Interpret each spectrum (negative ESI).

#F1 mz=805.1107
69.8882 16
69.8923 6
72.8787 3
78.9449 3
102.0861 3
125.0234 79
161.8623 3
169.0134 100 C7H5O5-
259.1169 3
287.0794 4
321.0254 14 C14H9O9-
331.0672 13 C13H15O10-
439.0872 34 C19H19O12-
483.0765 34
483.1307 3
484.0801 4
502.4091 3
524.9448 4
702.4982 4
Annotation?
Composition C34H29O23-; not identified further. CE 27.5.

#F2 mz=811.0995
63.0226 4
65.0019 3
71.0125 4
83.0125 3
107.0130 8
109.0281 5
121.0281 5
125.0228 2
151.0028 29
163.0027 5
169.0130 4
178.9980 20
243.0303 2
245.0448 3
255.0296 5
273.0403 2
301.0353 100 C15H9O7-
302.0389 8
317.0297 7 C15H9O8-
333.0252 3
477.0676 55 C21H17O13-
478.0703 6
Identity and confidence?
Composition C36H27O22-; not identified further. Likely class: Flavonoids. CE 27.5.

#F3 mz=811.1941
125.0233 6
151.0025 3
169.0137 3
178.9981 2
183.0444 2
211.0395 3
227.0347 19 C13H7O4-
255.0297 57
256.0353 6
283.0248 49
284.0325 83 C15H8O6-•
285.0388 20
430.0909 5
621.1459 100 C28H29O16-
622.1494 14
767.2034 6 C34H39O20- (CO2 lost)
Best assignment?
Likely formula C35H40O22 ([M-H]-, ion C35H39O22-). Likely class: Flavonoids. CE 27.5.

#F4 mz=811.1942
125.0232 4
151.0027 2
169.0127 2
177.0187 2
183.0446 2
211.0395 3
227.0344 21 C13H7O4-
255.0297 62
256.0359 7
283.0247 57
284.0325 55 C15H8O6-•
285.0396 16
430.0891 9
431.0971 2
621.1458 100 C28H29O16-
622.1487 11
767.1982 5
Best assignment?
Likely formula C35H40O22 ([M-H]-, ion C35H39O22-). Likely class: Flavonoids. CE 27.5.

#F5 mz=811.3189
59.0125 13
71.0126 7
121.0285 9
122.0363 15
125.0235 8 C6H5O3-
137.0237 7 C7H5O3-
149.0236 28 C8H5O3-
150.0314 100 C8H6O3-•
151.0396 8 C8H7O3-
165.0187 13 C8H5O4-
165.0549 98 C9H9O3-
175.0394 8 C10H7O3-
180.0422 16 C9H8O4-•
190.0631 9
195.0657 78 C10H11O4-
205.0870 7 C12H13O3-
225.0767 8 C11H13O5-
359.1501 35 C20H23O6-
373.1288 12 C20H21O7-
389.1605 10 C21H25O7-
517.1940 9 C23H33O13-
567.2233 13 C31H35O10-
What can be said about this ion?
Likely formula C42H52O16 ([M-H]-, ion C42H51O16-). CE 27.5.

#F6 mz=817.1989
59.0125 23
71.0126 21
78.9178 19
85.0283 7
89.0231 9
96.9590 11
101.0232 9
113.0234 9
125.0233 17
207.1023 13 C12H15O3-
209.1180 24 C12H17O3-
211.1331 18
225.1133 14 C12H17O4-
383.2220 7
397.1362 12
511.1047 9 C29H19O9-
524.0747 8
539.0991 16 C30H19O10-
554.1224 8
569.1456 100 C32H25O10-
570.1507 14
799.3751 19
What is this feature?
Composition C41H37O18-; not identified further. CE 27.5.

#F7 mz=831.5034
69.9807 3
78.9578 62
96.9684 12
152.9951 13 C3H6O5P-
223.0007 4 C6H8O7P-
240.9874 1
241.0117 23 C6H10O8P-
255.2330 28 C16H31O2-
256.2360 2
259.0223 1
277.2169 19 C18H29O2-
297.0396 2
391.2252 11 C19H36O6P-
413.2104 2
553.2786 11 C25H46O11P-
575.2600 2
831.5031 100 precursor
Annotation?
[M-H]- of PI 16:0_18:3, C43H77O13P (rule-based lipid annotation). Double-bond positions are not determined. CE 27.5.

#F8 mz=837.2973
68.9968 21
138.0310 32
149.0235 19 C8H5O3-
150.0313 44
153.0184 14
153.0547 41
165.0552 31 C9H9O3-
168.0421 36 C8H8O4-•
176.0108 29
177.0186 26 C9H5O4-
178.0260 13
179.0704 18
191.0340 27
192.0423 41 C10H8O4-•
193.0136 30 C9H5O5-
193.0499 21 C10H9O4-
195.0653 19
207.0659 46 C11H11O4-
208.0372 37 C10H8O5-•
223.0607 100 C11H11O5-
640.2180 17 C33H36O13-•
837.2988 28 precursor
Annotation?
Likely formula C43H50O17 ([M-H]-, ion C43H49O17-). CE 27.5.
Chance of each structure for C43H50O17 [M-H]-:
- COc1cc(C(O)C(CO)Oc2c(OC)cc(C3OCC4C(c5cc(OC)c(OC(CO)C(=O)c6cc(OC)c(O)c(OC)c6)c(OC)c5)OCC34)cc2OC)ccc1O (in silico) 0.09
- COc1ccc(C(O)C(CO)Oc2c(OC)cc(C3OCC4C(c5cc(OC)c(OC(CO)C(=O)c6cc(OC)c(O)c(OC)c6)c(OC)c5)OCC34)cc2OC)cc1O (in silico) 0.04
- something else 0.87

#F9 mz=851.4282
59.0126 28
61.9870 61
71.0126 33
85.0281 10
87.0074 5
89.0233 19
101.0234 19
113.0231 9
119.0338 5
125.0234 14
165.1275 8
169.0135 6 C7H5O5-
171.1018 6 C9H15O3-
183.1384 84 C11H19O2-
209.1178 16 C12H17O3-
211.1333 80 C12H19O3-
227.1279 9
397.1352 17 C15H25O12-
415.1470 7 C15H27O13-
819.4023 100 C39H63O18- (CH4O lost)
820.4020 18
851.4262 20 precursor
Best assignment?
Composition C40H67O19-; not identified further. CE 27.5.

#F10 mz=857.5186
78.9578 41
96.9684 10
116.9715 6
118.9685 16
141.0160 13
152.9948 15
200.9446 7 C2H2O9P-
200.9716 2
201.0255 5 C4H9O9-
223.0002 6
241.0116 28 C6H10O8P-
259.0211 3
277.2170 4 C18H29O2-
279.2328 65 C18H31O2-
280.2372 4
281.2472 3
282.9479 3
282.9754 4
364.9801 3
415.2250 11 C21H36O6P-
577.2796 7 C27H46O11P-
857.5179 100 precursor
What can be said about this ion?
Fragments are those of a phosphatidylinositol. Mass fits PI 18:2_18:2, C45H79O13P, as [M-H]-. CE 27.5.

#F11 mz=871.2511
107.0127 2
125.0235 3
151.0027 5
169.0134 2
211.0386 2
227.0344 25 C13H7O4-
229.0504 2
255.0295 69
256.0350 6
257.0448 3
283.0247 51
284.0324 87 C15H8O6-•
285.0396 29 C15H9O6-
286.0439 2
430.0898 5
725.1931 100 C32H37O19-
726.1968 13
871.2512 5 precursor
What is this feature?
Likely formula C38H48O23 ([M-H]-, ion C38H47O23-). Likely class: Flavonoids. CE 27.5.

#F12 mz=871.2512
107.0127 3
151.0027 6
178.9984 2
183.0444 2
211.0394 3
227.0344 29 C13H7O4-
229.0496 3
255.0295 85
256.0353 10
257.0451 4 C14H9O5-
283.0246 46
284.0323 100 C15H8O6-•
285.0395 34
286.0449 2
430.0902 4
725.1931 94 C32H37O19-
726.1969 15
871.2492 4 precursor
What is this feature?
Likely formula C38H48O23 ([M-H]-, ion C38H47O23-). Likely class: Flavonoids. CE 27.5.

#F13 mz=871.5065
71.0125 12
85.0284 11
89.0234 7
96.9589 15
97.0645 7
101.0232 8
116.9275 32
125.0960 8
171.1019 30 C9H15O3-
185.1176 7 C10H17O3-
197.1180 16 C11H17O3-
209.1178 52 C12H17O3-
211.1334 20 C12H19O3-
227.1285 9 C12H19O4-
229.1438 11 C12H21O4-
245.1908 9 C17H25O-
253.0927 26 C9H17O8-
289.1811 37 C18H25O3-
291.1971 11 C18H27O3-
307.1920 26 C18H27O4-
309.2075 16 C18H29O4-
327.2177 100 C18H31O5-
What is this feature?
Composition C45H75O16-; not identified further. CE 27.5.

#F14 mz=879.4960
71.0125 25
85.0283 7
89.0232 16
97.0283 8
99.0076 14
101.0232 16
113.0233 6
125.0233 6
125.0960 5
163.1120 8 C11H15O-
171.1017 16
181.1226 13 C11H17O2-
199.1334 11 C11H19O3-
207.1021 28 C12H15O3-
225.1129 46 C12H17O4-
243.1230 10 C12H19O5-
255.2326 72 C16H31O2-
291.1967 14 C18H27O3-
309.2061 7
397.1354 18 C15H25O12-
861.4853 13 C43H73O17- (H2O lost)
879.4965 100 precursor
What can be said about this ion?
Likely formula C43H76O18 ([M-H]-, ion C43H75O18-). CE 27.5.

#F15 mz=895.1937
151.0028 7
163.0028 2
178.9982 3
243.0298 3
255.0297 10
271.0246 19
300.0274 49 C15H8O7-•
301.0350 40 C15H9O7-
447.0930 100 C21H19O11-
448.0968 9
Which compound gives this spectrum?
Composition C42H39O22-; not identified further. Likely class: Flavonoids. CE 27.5.

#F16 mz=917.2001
107.0128 7
125.0230 6
151.0028 25
169.0133 5
191.0343 5 C10H7O4-
199.0394 9 C12H7O3-
227.0349 7 C13H7O4-
243.0294 11 C13H7O5-
255.0293 4
271.0248 88
272.0286 5
299.0196 100
300.0269 35 C15H8O7-•
301.0353 53 C15H9O7-
315.0506 15 C16H11O7-
353.0873 6 C16H17O9-
505.0974 14 C23H21O13-
668.1366 15 C32H28O16-•
669.1459 48 C32H29O16-
670.1489 8
873.2095 41 C40H41O22- (CO2 lost)
874.2170 6
What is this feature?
Likely formula C41H42O24 ([M-H]-, ion C41H41O24-). Likely class: Flavonoids. CE 27.5.

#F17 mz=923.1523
71.0125 7
75.0074 2
85.0283 8
95.0128 3
99.0077 2
107.0128 2
113.0234 12
159.0445 2
163.0028 2
175.0241 6 C6H7O6-
185.0599 3
187.0393 5 C11H7O3-
213.0550 3
227.0344 3
229.0503 14 C13H9O4-
257.0456 6 C14H9O5-
285.0406 100 C15H9O6-
286.0438 4
461.0725 36 C21H17O12-
462.0775 2
Annotation?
Composition C42H35O24-; not identified further. CE 27.5.

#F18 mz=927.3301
87.0076 92
125.0235 13 C6H5O3-
137.0235 20
149.0237 25 C8H5O3-
150.0314 65 C8H6O3-•
151.0027 27
165.0186 37 C8H5O4-
165.0549 63 C9H9O3-
166.0264 81 C8H6O4-•
179.0348 10 C9H7O4-
180.0421 25 C9H8O4-•
181.0500 100 C9H9O4-
195.0657 57 C10H11O4-
225.0765 13 C11H13O5-
373.1288 26 C20H21O7-
387.1054 16
402.1330 12 C21H22O8-•
417.1557 62 C22H25O8-
421.1506 24 C21H25O9-
505.1717 39 C25H29O11-
517.1729 14 C26H29O11-
730.2499 11 C36H42O16-•
Best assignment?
Composition C46H55O20-; not identified further. CE 27.5.

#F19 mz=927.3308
87.0076 85
122.0365 14 C7H6O2-•
125.0233 20
137.0234 24
149.0235 24 C8H5O3-
150.0313 100 C8H6O3-•
151.0026 25
151.0395 13 C8H7O3-
165.0186 49 C8H5O4-
165.0549 90 C9H9O3-
166.0264 67 C8H6O4-•
179.0342 11 C9H7O4-
180.0420 34 C9H8O4-•
181.0500 85 C9H9O4-
195.0656 82 C10H11O4-
225.0764 20 C11H13O5-
387.1070 17
402.1324 13 C21H22O8-•
417.1554 44 C22H25O8-
421.1504 13 C21H25O9-
505.1720 37 C25H29O11-
927.3229 17 precursor
Best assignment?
Composition C46H55O20-; not identified further. CE 27.5.

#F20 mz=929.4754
71.0125 54
78.9578 27
85.0282 14
89.0234 40
97.0284 18
101.0232 36
113.0233 18
125.0236 23 C6H5O3-
179.0551 14
209.1184 26 C12H17O3-
211.1333 17 C12H19O3-
221.1180 52 C13H17O3-
223.1333 64 C13H19O3-
237.1493 14 C14H21O3-
239.1286 100 C13H19O4-
289.1812 34 C18H25O3-
291.1967 43 C18H27O3-
293.2124 21 C18H29O3-
307.1913 28 C18H27O4-
309.2065 67 C18H29O4-
397.1345 52 C15H25O12-
415.1460 22 C15H27O13-
Annotation?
Composition C46H73O19-; not identified further. Likely class: Steroids and steroid derivatives. CE 27.5.

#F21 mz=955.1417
71.0126 3
83.0126 3
107.0127 9
109.0284 4
121.0285 8
151.0028 32
163.0029 5
169.0136 2
178.9979 15
211.0394 2
245.0453 3
255.0297 5
273.0403 2
283.0247 2
301.0352 100 C15H9O7-
302.0386 6
477.0672 65 C21H17O13-
478.0706 5
Which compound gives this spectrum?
Composition C42H35O26-; not identified further. Likely class: Flavonoids. CE 27.5.

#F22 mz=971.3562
71.0126 35
85.0282 8
89.0232 37
101.0233 15
113.0233 13
119.0339 18
121.0284 7
122.0363 17
136.0156 9
149.0237 23 C8H5O3-
150.0313 100 C8H6O3-•
151.0393 17 C8H7O3-
162.0314 29 C9H6O3-•
165.0549 84 C9H9O3-
166.0264 9
177.0551 19 C10H9O3-
179.0555 8 C6H11O6-
180.0419 7
181.0499 9 C9H9O4-
195.0656 76 C10H11O4-
565.2063 13
595.2166 14
Which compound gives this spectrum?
Likely formula C48H60O21 ([M-H]-, ion C48H59O21-). Likely class: Lignan glycosides. CE 27.5.
Chance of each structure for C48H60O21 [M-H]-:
- COc1cc(C(O)C(CO)Oc2c(OC)cc(C3OCC4C(c5cc(OC)c(OC(COC6OC(CO)C(O)C(O)C6O)C(O)c6ccc(O)c(OC)c6)c(OC)c5)OCC34)cc2OC)ccc1O (in silico) 0.10
- COc1cc(C(O)C(CO)Oc2c(OC)cc(C3OCC4C(c5cc(OC)c(OC(CO)C(OC6OC(CO)C(O)C(O)C6O)c6ccc(O)c(OC)c6)c(OC)c5)OCC34)cc2OC)ccc1O (in silico) 0.03
- something else 0.87

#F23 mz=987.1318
107.0127 13
109.0283 15
111.0076 9
121.0283 10
139.0026 18
151.0028 53
153.0184 9
154.9979 20
166.9983 9
178.9978 51
193.0347 9 C6H9O7-
194.9926 8
271.0243 14
287.0198 16
299.0193 9
301.0355 94 C15H9O7-
315.0147 55
317.0300 81 C15H9O8-
333.0251 100 C15H9O9-
477.0675 62 C21H17O13-
493.0624 45 C21H17O14-
509.0571 63 C21H17O15-
Which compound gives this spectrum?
Composition C42H35O28-; not identified further. CE 27.5.

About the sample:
Organism listed for the study: Indigofera bungeana
MS platform: Q Exactive
Study: Reference metabolome of Indigofera bungeana, several tissues, redundant spectra removed
